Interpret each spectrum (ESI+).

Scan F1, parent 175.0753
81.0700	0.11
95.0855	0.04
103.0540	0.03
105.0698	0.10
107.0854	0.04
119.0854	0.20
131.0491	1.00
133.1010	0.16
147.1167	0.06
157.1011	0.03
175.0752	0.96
Assigned ions: 131.0491 C9H7O+, 119.0854 C9H11+, 105.0698 C8H9+. Composition C11H11O2+; not identified further. RT = 5.0 min

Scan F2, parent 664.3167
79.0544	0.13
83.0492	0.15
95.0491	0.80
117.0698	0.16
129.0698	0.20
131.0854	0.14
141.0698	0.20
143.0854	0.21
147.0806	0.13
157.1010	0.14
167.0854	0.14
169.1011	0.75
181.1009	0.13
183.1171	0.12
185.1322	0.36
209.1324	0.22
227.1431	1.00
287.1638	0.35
Peaks explained: 227.1431 C16H19O+, 169.1011 C13H13+, 95.0491 C6H7O+. C30H50NO15+; most likely C30H46O15 as [M+NH4]+. No structure assigned. RT = 5.0 min

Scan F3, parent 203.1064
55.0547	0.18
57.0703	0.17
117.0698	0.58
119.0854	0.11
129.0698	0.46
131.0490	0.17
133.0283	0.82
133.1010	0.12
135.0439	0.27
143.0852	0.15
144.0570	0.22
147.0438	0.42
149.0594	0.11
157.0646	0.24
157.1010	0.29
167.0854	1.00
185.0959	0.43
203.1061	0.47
Composition C13H15O2+; not identified further. RT = 5.0 min

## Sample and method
Mass spectrometer: Q Exactive
Study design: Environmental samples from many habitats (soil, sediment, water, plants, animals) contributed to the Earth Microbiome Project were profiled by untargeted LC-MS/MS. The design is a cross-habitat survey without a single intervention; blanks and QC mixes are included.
Run type: blank
Method: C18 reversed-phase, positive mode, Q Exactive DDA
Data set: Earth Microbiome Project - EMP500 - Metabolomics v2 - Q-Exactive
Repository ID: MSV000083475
